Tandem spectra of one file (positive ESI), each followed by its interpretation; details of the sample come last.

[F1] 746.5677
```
- 85.099; 13
- 95.103; 12
- 147.081; 13 <C10H11O+>
- 184.075; 36 <C12H10NO+>
- 218.933; 12
- 261.045; 12
- 265.256; 25
- 283.034; 12
- 308.293; 15 <C20H38NO+>
- 310.306; 14
- 317.135; 13 <C11H26O8P+>
- 426.477; 12
- 603.538; 34 <C39H71O4+ (loss of C2H10NO4P)>
- 604.551; 16
- 605.552; 100 <C39H73O4+ (loss of C2H8NO4P)>
- 605.654; 14
- 606.553; 81
- 607.548; 28
```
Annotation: Composition C41H81NO8P+; not identified further. Likely class: Glycerophospholipids. Observed at 789 s.

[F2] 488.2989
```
- 158.079; 4 <C5H13NNaO3+>
- 199.149; 5 <C15H19+>
- 209.128; 3
- 213.162; 2
- 227.147; 2
- 229.162; 3
- 319.240; 5
- 320.242; 5 <C16H34NO5+ (loss of C10H9NaO)>
- 337.254; 6 <C24H33O+ (loss of C2H10NNaO5)>
- 338.251; 2 <C16H36NO6+ (loss of C10H7Na)>
- 395.256; 2
- 412.283; 6
- 413.268; 8
- 414.268; 7
- 452.268; 3
- 470.287; 9 <C26H41NNaO5+ (loss of H2O)>
- 486.254; 3
- 488.298; 100 <C26H43NNaO6+ precursor>
```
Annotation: [M+Na]+ of C26H43NO6: glycocholic acid, CC(CCC(=O)NCC(=O)O)C1CCC2C3C(O)CC4CC(O)CCC4(C)C3CC(O)C12C, or an isomer much like it. Observed at 305 s.
Chance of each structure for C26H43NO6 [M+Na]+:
glycocholic acid, CC(CCC(=O)NCC(=O)O)C1CCC2C3C(O)CC4CC(O)CCC4(C)C3CC(O)C12C: 45%
CC(CCC(=O)NCC(=O)O)C1CCC2C3(O)CCC4CC(O)CCC4(C)C3CC(O)C12C: 6%
CC(CCC(=O)NCC(=O)O)C1CCC2C3CC(O)C4CC(O)CCC4(C)C3CC(O)C12C: 3%
something else: 46%

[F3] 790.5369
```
- 99.117; 7 <C7H15+>
- 118.086; 7 <C5H12NO2+>
- 184.075; 100 <C12H10NO+>
- 185.079; 22
- 227.210; 7
- 317.186; 7 <C16H30O4P+>
- 339.288; 10 <C21H39O3+>
- 605.549; 23 <C39H73O4+ (loss of C6H4NO4P)>
- 606.555; 11
- 649.518; 13 <C43H69O4+ (loss of C2H8NO4P)>
- 650.525; 7 <C39H73NO4P+ (loss of C6H4O4)>
- 725.558; 7
- 747.494; 19 <C43H72O8P+ (loss of C2H5N)>
- 786.606; 9
- 787.514; 8
- 788.532; 15
- 788.614; 12
- 790.536; 35
```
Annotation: Ion formula probably C45H77NO8P+. Likely class: Glycerophospholipids. Observed at 790 s.

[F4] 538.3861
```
- 85.101; 19 <C6H13+>
- 95.092; 9
- 96.082; 8
- 111.114; 8
- 125.095; 8 <C8H13O+>
- 155.010; 14 <C3H8O5P+>
- 155.060; 9
- 173.019; 10
- 216.057; 8
- 264.267; 13 <C18H34N+>
- 279.988; 8
- 323.329; 9 <C22H43O+>
- 366.373; 27 <C24H48NO+ (loss of C3H9O6P)>
- 367.375; 14
- 397.368; 100 <C25H49O3+ (loss of C2H8NO4P)>
- 398.370; 45
- 467.315; 8
- 536.618; 9
```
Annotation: Composition C27H57NO7P+; not identified further. Likely class: Glycerophospholipids. Observed at 538 s.

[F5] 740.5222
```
- 79.050; 13
- 184.074; 27 <C5H15NO4P+>
- 239.236; 28 <C16H31O+>
- 260.156; 13
- 313.277; 41 <C22H35N+•>
- 314.277; 15
- 361.272; 21 <C23H37O3+>
- 417.994; 13
- 554.124; 14
- 558.480; 27
- 559.497; 18
- 577.518; 17 <C37H69O4+ (loss of C4H6NO4P)>
- 599.501; 100 <C39H67O4+ (loss of C2H8NO4P)>
- 600.507; 61 <C35H71NO4P+ (loss of C6H4O4)>
- 601.519; 14 <C39H69O4+ (loss of C2H6NO4P)>
- 603.542; 31
- 682.473; 36
- 740.519; 23 <C41H75NO8P+ precursor>
```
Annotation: Composition C41H75NO8P+; not identified further. Likely class: Glycerophospholipids. Observed at 551 s.

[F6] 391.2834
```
- 62.011; 10
- 109.076; 9
- 111.044; 13 <C6H7O2+>
- 123.082; 8
- 125.090; 9
- 127.117; 10
- 149.024; 100 <C8H5O3+>
- 150.028; 18
- 151.016; 10
- 167.035; 17 <C8H7O4+>
- 169.099; 8
- 184.067; 14
- 196.091; 8
- 207.217; 8
- 221.227; 10 <C16H29+ (loss of C8H10O4)>
- 389.194; 11
- 389.298; 9
- 389.355; 10
```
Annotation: Composition C24H39O4+; not identified further. Likely class: Benzene and substituted derivatives. Observed at 601 s.

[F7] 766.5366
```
- 101.010; 12
- 164.008; 14
- 184.072; 100 <C5H15NO4P+>
- 185.076; 27
- 186.077; 30
- 282.283; 13
- 339.284; 11
- 387.286; 13 <C25H39O3+>
- 454.288; 12
- 623.505; 11
- 625.518; 65 <C41H69O4+ (loss of C2H8NO4P)>
- 626.522; 30
- 627.535; 23 <C41H71O4+ (loss of C2H6NO4P)>
- 647.534; 12
- 763.584; 12
- 764.534; 12
- 764.622; 11
- 766.528; 13
```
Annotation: Composition C43H77NO8P+; not identified further. Likely class: Glycerophospholipids. Observed at 593 s.

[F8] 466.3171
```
- 145.102; 15
- 157.101; 21 <C12H13+>
- 158.082; 19 <C7H12NO3+>
- 159.115; 29 <C12H15+>
- 209.132; 34 <C16H17+>
- 210.139; 15 <C16H18+•>
- 211.150; 30
- 213.163; 35 <C16H21+>
- 214.164; 15
- 227.141; 23 <C16H19O+>
- 229.158; 15 <C16H21O+>
- 231.179; 15
- 235.147; 29 <C18H19+>
- 319.246; 21 <C17H35O5+ (loss of C9H9NO)>
- 337.252; 52 <C24H33O+ (loss of C2H11NO5)>
- 338.254; 33 <C16H36NO6+ (loss of C10H8)>
- 412.286; 100 <C26H38NO3+ (loss of 3 H2O)>
- 413.288; 19
```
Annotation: Composition C26H44NO6+; not identified further. Likely class: Steroids and steroid derivatives. Observed at 302 s.

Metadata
Organism: Pseudomonas aeruginosa
Mass spectrometer: maXis
This injection: strain: PACF08; treatment: no bicarbonate (control)
Project: Bicarbonate and Pseudomonas 3D
